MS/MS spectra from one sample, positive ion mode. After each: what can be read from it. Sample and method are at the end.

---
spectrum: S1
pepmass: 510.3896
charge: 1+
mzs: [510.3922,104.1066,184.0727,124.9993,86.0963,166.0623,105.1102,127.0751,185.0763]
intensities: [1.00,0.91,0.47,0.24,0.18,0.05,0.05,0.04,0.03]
annotation: ["C26H57NO6P+ precursor","C5H14NO+","C5H15NO4P+","C2H6O4P+","C5H12N+","C5H13NO3P+",null,null,null]
LPC O-18:0, C26H56NO6P, [M+H]+ (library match). (ether lysophosphatidylcholine). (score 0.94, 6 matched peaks). Retention 740 s.

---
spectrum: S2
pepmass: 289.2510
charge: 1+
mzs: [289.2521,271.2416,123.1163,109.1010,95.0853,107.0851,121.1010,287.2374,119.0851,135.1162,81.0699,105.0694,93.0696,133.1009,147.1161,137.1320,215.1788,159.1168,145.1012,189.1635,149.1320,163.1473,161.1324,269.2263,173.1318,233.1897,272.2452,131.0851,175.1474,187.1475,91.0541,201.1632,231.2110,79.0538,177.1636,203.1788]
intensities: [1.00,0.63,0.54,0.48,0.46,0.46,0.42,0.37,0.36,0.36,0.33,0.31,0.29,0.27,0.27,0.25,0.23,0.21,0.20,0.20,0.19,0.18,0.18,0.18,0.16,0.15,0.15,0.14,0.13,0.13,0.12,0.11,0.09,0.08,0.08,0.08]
annotation: ["C20H33O+ precursor","C20H31+ (H2O lost)","C9H15+","C8H13+","C7H11+","C8H11+","C9H13+",null,"C9H11+","C10H15+","C6H9+","C8H9+","C7H9+","C10H13+","C11H15+","C10H17+","C16H23+ (C4H10O lost)","C12H15+","C11H13+","C14H21+","C11H17+","C12H19+","C12H17+",null,"C13H17+","C16H25O+ (C4H8 lost)",null,"C10H11+","C13H19+","C14H19+","C7H7+","C15H21+ (C5H12O lost)","C17H27+ (C3H6O lost)","C6H7+","C13H21+","C15H23+ (C5H10O lost)"]
Ion formula C20H33O+; adduct and structure open. Class: Prenol lipids. Retention 740 s.

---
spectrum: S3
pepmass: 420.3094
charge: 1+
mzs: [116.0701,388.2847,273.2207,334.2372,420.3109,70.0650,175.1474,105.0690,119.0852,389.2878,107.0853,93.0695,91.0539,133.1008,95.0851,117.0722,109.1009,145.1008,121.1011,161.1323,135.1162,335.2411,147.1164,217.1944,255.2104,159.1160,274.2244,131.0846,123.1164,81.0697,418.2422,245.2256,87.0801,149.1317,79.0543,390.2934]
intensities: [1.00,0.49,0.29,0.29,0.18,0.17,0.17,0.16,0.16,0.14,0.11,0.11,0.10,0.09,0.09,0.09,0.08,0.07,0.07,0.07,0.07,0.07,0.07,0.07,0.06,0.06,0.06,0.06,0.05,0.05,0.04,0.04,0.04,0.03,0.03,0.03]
annotation: ["C5H10NO2+","C24H38NO3+ (CH4O lost)","C19H29O+","C20H32NO3+ (C5H10O lost)","C25H42NO4+ precursor","C4H8N+","C13H19+","C8H9+","C9H11+",null,"C8H11+","C7H9+","C7H7+","C10H13+","C7H11+",null,"C8H13+","C11H13+","C9H13+","C12H17+","C10H15+",null,"C11H15+","C16H25+","C19H27+","C12H15+",null,"C10H11+","C9H15+","C6H9+",null,"C18H29+","C5H11O+",null,null,null]
Likely formula C25H41NO4 ([M+H]+, ion C25H42NO4+). Retention 740 s.

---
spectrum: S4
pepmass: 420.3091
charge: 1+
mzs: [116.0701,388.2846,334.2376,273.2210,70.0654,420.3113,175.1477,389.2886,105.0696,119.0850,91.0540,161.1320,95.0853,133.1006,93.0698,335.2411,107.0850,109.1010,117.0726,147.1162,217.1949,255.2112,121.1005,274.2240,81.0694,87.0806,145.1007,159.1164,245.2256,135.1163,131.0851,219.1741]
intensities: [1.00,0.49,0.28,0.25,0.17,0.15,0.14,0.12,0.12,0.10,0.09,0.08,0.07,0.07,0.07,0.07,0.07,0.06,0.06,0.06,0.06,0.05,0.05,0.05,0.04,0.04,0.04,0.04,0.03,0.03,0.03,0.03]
annotation: ["C5H10NO2+","C24H38NO3+ (CH4O lost)","C20H32NO3+ (C5H10O lost)","C19H29O+","C4H8N+","C25H42NO4+ precursor","C13H19+",null,"C8H9+","C9H11+","C7H7+","C12H17+","C7H11+","C10H13+","C7H9+",null,"C8H11+","C8H13+",null,"C11H15+","C16H25+","C19H27+","C9H13+",null,"C6H9+","C5H11O+",null,null,null,null,null,null]
Likely formula C25H41NO4 ([M+H]+, ion C25H42NO4+). Retention 741 s.

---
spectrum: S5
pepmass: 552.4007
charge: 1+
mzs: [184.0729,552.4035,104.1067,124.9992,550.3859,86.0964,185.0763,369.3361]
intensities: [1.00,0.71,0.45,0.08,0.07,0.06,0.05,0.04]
annotation: ["C5H15NO4P+","C28H59NO7P+ precursor","C5H14NO+","C2H6O4P+",null,"C5H12N+",null,null]
Fragments are those of a lysophosphatidylcholine. Mass fits LPC 20:0, C28H58NO7P, as [M+H]+. Retention 742 s.

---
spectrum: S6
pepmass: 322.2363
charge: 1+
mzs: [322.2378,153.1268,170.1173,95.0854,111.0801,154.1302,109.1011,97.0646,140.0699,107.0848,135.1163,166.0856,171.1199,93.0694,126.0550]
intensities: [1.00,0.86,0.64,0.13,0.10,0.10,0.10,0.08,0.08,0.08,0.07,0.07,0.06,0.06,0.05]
annotation: ["C19H32NO3+ precursor","C10H17O+","C9H16NO2+","C7H11+","C7H11O+",null,"C8H13+","C6H9O+","C7H10NO2+","C8H11+","C10H15+","C9H12NO2+",null,"C7H9+","C6H8NO2+"]
Ion formula C19H32NO3+; adduct and structure open. Retention 751 s.

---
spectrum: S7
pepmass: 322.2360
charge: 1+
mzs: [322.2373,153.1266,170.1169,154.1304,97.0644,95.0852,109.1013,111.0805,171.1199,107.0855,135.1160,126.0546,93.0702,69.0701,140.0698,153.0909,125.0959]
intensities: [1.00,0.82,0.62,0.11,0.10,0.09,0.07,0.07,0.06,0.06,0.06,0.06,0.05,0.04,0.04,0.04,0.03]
annotation: ["C19H32NO3+ precursor","C10H17O+","C9H16NO2+",null,"C6H9O+","C7H11+","C8H13+","C7H11O+",null,"C8H11+","C10H15+","C6H8NO2+","C7H9+","C5H9+","C7H10NO2+","C9H13O2+",null]
Ion formula C19H32NO3+; adduct and structure open. Retention 752 s.

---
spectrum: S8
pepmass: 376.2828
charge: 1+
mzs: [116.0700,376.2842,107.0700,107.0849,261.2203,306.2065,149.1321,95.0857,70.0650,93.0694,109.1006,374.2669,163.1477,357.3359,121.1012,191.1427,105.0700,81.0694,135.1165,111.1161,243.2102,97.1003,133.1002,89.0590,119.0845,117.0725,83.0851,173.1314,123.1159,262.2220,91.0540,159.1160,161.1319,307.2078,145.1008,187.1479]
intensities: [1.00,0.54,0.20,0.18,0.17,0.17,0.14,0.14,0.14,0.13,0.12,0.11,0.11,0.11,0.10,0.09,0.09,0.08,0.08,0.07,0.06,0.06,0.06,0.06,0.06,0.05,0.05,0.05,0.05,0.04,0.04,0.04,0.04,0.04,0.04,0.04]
annotation: ["C5H10NO2+","C23H38NO3+ precursor","C4H11O3+","C8H11+","C18H29O+","C18H28NO3+ (C5H10 lost)","C11H17+","C7H11+","C4H8N+","C7H9+","C8H13+",null,"C12H19+",null,"C9H13+","C13H19O+","C8H9+","C6H9+","C10H15+","C8H15+","C18H27+","C7H13+","C10H13+",null,"C9H11+",null,"C6H11+","C13H17+","C9H15+",null,"C7H7+","C12H15+","C12H17+",null,null,null]
Likely formula C23H37NO3 ([M+H]+, ion C23H38NO3+). Retention 763 s.

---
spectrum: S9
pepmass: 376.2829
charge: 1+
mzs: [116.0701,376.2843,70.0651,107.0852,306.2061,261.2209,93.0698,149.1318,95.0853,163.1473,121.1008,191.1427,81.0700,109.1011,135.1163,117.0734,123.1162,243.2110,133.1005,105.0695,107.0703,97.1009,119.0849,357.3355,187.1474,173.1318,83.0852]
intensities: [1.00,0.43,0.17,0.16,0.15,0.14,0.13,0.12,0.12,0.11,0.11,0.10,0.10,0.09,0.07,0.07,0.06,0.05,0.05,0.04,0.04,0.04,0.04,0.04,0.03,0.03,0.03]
annotation: ["C5H10NO2+","C23H38NO3+ precursor","C4H8N+","C8H11+",null,"C18H29O+","C7H9+","C11H17+","C7H11+","C12H19+","C9H13+",null,"C6H9+","C8H13+","C10H15+",null,null,"C18H27+","C10H13+","C8H9+",null,null,"C9H11+",null,"C14H19+","C13H17+",null]
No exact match. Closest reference: FA 18:3 amide of leucine ([M+H]+ 392.3159), shifted by -16.0313 (-CH4). Likely C23H37NO3, observed as [M+H]+. The scaffold is a hypothesis. Retention 765 s.

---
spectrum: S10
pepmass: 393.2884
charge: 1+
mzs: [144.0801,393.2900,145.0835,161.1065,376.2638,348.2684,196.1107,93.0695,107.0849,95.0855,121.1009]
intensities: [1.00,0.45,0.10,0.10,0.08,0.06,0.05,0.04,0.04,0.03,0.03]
annotation: ["C10H10N+","C26H37N2O+ precursor",null,"C10H13N2+","C26H34NO+ (NH3 lost)",null,null,"C7H9+","C8H11+","C7H11+","C9H13+"]
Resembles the [M+H]+ spectrum of FA 16:1 amide of tryptamine (m/z 397.3213); the precursor differs by -H4. Ion C26H37N2O+, neutral C26H36N2O. Reads as four fewer hydrogens (two more double bonds or rings). The link is tentative. Retention 767 s.

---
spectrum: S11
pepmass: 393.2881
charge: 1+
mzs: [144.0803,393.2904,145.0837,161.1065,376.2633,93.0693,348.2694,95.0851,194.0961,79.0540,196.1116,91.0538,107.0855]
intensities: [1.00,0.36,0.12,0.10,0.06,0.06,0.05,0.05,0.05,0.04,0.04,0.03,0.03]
annotation: ["C10H10N+","C26H37N2O+ precursor",null,"C10H13N2+","C26H34NO+ (NH3 lost)","C7H9+",null,"C7H11+",null,"C6H7+",null,"C7H7+","C8H11+"]
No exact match. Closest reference: FA 16:1 amide of tryptamine ([M+H]+ 397.3213), shifted by -4.0313 (-H4). Ion C26H37N2O+, neutral C26H36N2O. Treat the relationship as a lead only. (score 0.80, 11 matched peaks). Retention 770 s.

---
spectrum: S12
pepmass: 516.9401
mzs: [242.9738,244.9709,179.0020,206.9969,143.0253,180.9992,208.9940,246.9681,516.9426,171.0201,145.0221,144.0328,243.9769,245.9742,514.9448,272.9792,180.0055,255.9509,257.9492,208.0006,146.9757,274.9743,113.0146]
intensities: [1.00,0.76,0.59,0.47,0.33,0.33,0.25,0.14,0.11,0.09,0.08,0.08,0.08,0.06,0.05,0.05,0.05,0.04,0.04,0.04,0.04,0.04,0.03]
No confident match or formula. Retention 772 s.

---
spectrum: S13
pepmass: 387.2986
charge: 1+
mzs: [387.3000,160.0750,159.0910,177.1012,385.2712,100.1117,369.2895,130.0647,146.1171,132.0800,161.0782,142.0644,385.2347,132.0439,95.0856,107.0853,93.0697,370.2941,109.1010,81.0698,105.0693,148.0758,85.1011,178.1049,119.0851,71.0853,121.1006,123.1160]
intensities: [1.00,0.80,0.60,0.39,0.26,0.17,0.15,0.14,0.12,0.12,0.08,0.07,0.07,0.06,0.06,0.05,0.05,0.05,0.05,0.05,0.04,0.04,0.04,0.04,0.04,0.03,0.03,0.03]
annotation: ["C24H39N2O2+ precursor","C10H10NO+","C10H11N2+","C10H13N2O+",null,"C6H14N+","C24H37N2O+ (H2O lost)","C9H8N+","C7H16NO2+","C9H10N+",null,"C10H8N+",null,"C8H6NO+","C7H11+","C8H11+","C7H9+",null,"C8H13+","C6H9+","C8H9+","C9H10NO+","C6H13+",null,"C9H11+","C5H11+","C9H13+","C9H15+"]
Likely formula C24H38N2O2 ([M+H]+, ion C24H39N2O2+). Class: Indoles and derivatives. Retention 774 s.
Structure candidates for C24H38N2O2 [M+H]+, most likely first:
0.11 N-[2-(5-hydroxy-1H-indol-3-yl)ethyl]tetradecanamide, CCCCCCCCCCCCCC(=O)NCCc1c[nH]c2ccc(O)cc12 (in silico)
0.89 not listed

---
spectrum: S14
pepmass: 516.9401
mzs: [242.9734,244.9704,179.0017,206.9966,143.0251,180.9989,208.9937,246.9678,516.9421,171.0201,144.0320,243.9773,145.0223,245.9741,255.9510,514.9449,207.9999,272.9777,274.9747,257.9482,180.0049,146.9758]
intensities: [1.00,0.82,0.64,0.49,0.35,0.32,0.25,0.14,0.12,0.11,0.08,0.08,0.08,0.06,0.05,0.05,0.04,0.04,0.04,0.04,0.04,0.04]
Not annotated. Retention 775 s.

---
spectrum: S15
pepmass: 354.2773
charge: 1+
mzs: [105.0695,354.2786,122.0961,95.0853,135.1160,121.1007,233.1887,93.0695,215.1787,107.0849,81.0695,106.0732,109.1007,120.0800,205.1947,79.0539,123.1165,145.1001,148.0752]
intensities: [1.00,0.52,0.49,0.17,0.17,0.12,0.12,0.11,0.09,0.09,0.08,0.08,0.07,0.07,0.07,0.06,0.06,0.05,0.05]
annotation: ["C8H9+","C24H36NO+ precursor","C8H12N+","C7H11+","C10H15+","C9H13+","C16H25O+","C7H9+","C16H23+","C8H11+","C6H9+",null,"C8H13+","C8H10N+",null,"C6H7+","C9H15+","C11H13+","C9H10NO+"]
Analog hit: FA 16:3 amide of tyramine | [M+H]+ | delta -15.9949 | -O. That gives C24H35NO ([M+H]+). Probably one oxygen fewer (a deoxy form); the site is not known. Treat the relationship as a lead only. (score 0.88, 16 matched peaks). Retention 788 s.

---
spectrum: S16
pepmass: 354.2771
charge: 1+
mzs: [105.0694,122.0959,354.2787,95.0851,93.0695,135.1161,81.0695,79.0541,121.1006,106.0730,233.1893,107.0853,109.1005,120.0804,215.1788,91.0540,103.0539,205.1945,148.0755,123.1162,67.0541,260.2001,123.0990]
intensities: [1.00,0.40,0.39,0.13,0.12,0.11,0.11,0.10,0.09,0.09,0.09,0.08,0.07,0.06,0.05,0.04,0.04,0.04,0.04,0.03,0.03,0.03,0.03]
annotation: ["C8H9+","C8H12N+","C24H36NO+ precursor","C7H11+","C7H9+","C10H15+","C6H9+","C6H7+","C9H13+",null,"C16H25O+","C8H11+","C8H13+","C8H10N+","C16H23+","C7H7+","C8H7+",null,"C9H10NO+","C9H15+","C5H7+","C17H26NO+ (C7H10 lost)",null]
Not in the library, but it fragments like FA 18:3 amide of phenethylamine offset by -28.0313 = -C2H4. Ion C24H36NO+, neutral C24H35NO. Reads as C2H4 fewer (chain two carbons shorter). Retention 789 s.

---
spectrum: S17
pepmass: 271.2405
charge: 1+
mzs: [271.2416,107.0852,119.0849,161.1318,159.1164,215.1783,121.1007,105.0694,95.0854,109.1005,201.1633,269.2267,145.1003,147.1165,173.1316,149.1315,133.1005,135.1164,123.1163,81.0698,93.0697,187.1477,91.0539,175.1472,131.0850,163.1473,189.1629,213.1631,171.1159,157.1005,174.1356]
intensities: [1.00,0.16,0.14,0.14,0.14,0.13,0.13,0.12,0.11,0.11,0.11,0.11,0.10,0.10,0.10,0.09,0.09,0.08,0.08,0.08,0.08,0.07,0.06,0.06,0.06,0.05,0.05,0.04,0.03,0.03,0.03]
annotation: ["C20H31+ precursor","C8H11+","C9H11+","C12H17+","C12H15+","C16H23+ (C4H8 lost)","C9H13+","C8H9+","C7H11+","C8H13+","C15H21+ (C5H10 lost)",null,"C11H13+","C11H15+","C13H17+ (C7H14 lost)","C11H17+","C10H13+","C10H15+","C9H15+","C6H9+","C7H9+","C14H19+ (C6H12 lost)","C7H7+","C13H19+ (C7H12 lost)","C10H11+","C12H19+","C14H21+ (C6H10 lost)","C16H21+ (C4H10 lost)","C13H15+","C12H13+",null]
Ion formula C20H31+; adduct and structure open. Retention 789 s.

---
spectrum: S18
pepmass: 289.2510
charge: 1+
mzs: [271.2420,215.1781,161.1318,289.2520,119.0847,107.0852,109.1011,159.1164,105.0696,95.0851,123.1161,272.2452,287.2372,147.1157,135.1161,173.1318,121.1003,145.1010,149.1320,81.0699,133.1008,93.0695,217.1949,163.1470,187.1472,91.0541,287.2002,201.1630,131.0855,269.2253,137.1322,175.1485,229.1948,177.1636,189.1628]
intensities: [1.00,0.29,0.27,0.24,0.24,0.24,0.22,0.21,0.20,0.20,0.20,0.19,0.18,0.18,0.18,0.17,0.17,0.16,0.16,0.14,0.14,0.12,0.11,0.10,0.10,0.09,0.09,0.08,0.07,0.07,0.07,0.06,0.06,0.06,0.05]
annotation: ["C20H31+ (H2O lost)","C16H23+ (C4H10O lost)","C12H17+","C20H33O+ precursor","C9H11+","C8H11+","C8H13+","C12H15+","C8H9+","C7H11+","C9H15+",null,null,"C11H15+","C10H15+","C13H17+","C9H13+","C11H13+","C11H17+","C6H9+","C10H13+","C7H9+","C16H25+ (C4H8O lost)","C12H19+","C14H19+","C7H7+",null,"C15H21+ (C5H12O lost)","C10H11+",null,"C10H17+","C13H19+","C17H25+ (C3H8O lost)","C13H21+","C14H21+"]
Ion formula C20H33O+; adduct and structure open. Class: Prenol lipids. Retention 789 s.

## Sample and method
Species: Callyspongia (sponge)
Preparation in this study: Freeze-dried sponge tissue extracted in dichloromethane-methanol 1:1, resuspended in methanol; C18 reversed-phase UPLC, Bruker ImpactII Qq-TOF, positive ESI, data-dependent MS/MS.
This injection: setting: Solomon Islands; method: C18 reversed phase, positive ESI, Bruker ImpactII Qq-TOF; extract: dichloromethane-methanol (1:1); material: frozen sponge tissue
Title: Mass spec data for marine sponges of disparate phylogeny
Tags: Marine sponge, Natural products
